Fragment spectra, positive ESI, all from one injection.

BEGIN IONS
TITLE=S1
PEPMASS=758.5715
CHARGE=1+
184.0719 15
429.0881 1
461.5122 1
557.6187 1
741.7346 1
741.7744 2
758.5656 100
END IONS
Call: Level 3: PC 34:2 | C42H80NO8P | [M+H]+. Observed at 694 s.
Annotated peaks: 184.0719: C9H12O4+•; 758.5656: C42H81NO8P+ (precursor)

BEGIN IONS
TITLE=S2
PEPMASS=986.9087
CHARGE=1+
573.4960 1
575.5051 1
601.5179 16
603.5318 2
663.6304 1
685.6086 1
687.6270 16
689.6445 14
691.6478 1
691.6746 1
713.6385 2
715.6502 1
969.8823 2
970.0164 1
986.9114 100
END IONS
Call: [M+NH4]+ of TG 60:3, C63H116O6 (rule-based lipid annotation). Only the total of carbons and double bonds is known. Observed at 685 s.
Annotated peaks: 601.5179: C39H69O4+; 603.5318: C39H71O4+; 663.6304: C43H83O4+; 685.6086: C45H81O4+; 687.6270: C45H83O4+; 689.6445: C45H85O4+; 969.8823: C63H117O6+ loss of NH3; 986.9114: C63H120NO6+ (precursor)

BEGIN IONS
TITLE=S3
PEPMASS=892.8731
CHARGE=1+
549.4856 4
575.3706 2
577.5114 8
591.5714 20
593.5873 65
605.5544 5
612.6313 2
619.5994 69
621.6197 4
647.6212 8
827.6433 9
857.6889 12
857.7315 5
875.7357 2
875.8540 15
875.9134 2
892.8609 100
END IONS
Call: Ion formula probably C57H114NO5+. Observed at 687 s.
Annotated peaks: 591.5714: C39H75O3+; 593.5873: C39H77O3+; 619.5994: C41H79O3+; 621.6197: C41H81O3+; 892.8609: C57H114NO5+ (precursor)

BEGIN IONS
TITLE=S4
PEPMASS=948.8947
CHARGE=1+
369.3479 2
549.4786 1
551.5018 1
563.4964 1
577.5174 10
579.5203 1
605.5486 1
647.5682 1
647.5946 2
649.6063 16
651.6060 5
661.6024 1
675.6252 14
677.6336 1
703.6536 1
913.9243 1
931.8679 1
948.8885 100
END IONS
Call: Lipid: TG 57:1 (C60H114O6, [M+NH4]+). Only the total of carbons and double bonds is known. Observed at 688 s.
Annotated peaks: 551.5018: C35H67O4+; 577.5174: C37H69O4+; 605.5486: C39H73O4+; 647.5946: C42H79O4+; 675.6252: C44H83O4+; 931.8679: C60H115O6+ loss of NH3; 948.8885: C60H118NO6+ (precursor)

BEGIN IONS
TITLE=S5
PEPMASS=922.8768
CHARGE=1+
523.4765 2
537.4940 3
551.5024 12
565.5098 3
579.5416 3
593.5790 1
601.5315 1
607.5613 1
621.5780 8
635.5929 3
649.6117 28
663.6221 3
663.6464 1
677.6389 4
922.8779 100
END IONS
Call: triacylglycerol; TG 55:0; C58H112O6; [M+NH4]+. Only the total of carbons and double bonds is known. Observed at 685 s.
Annotated peaks: 551.5024: C35H67O4+; 621.5780: C40H77O4+; 649.6117: C42H81O4+; 922.8779: C58H116NO6+ (precursor)

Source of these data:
Study design: Huh-7 (HuH-7 Lok) hepatoma cells with stable overexpression or shRNA knockdown of NAFLD-associated genes (GCKR, PPP1R3B, TM6SF2) were lipid-starved and loaded with oleic acid. Untargeted lipidomics compares each modified line with its vector or non-targeting control.
Method: positive mode QTOF lipidomics
Run type: pooled QC
Data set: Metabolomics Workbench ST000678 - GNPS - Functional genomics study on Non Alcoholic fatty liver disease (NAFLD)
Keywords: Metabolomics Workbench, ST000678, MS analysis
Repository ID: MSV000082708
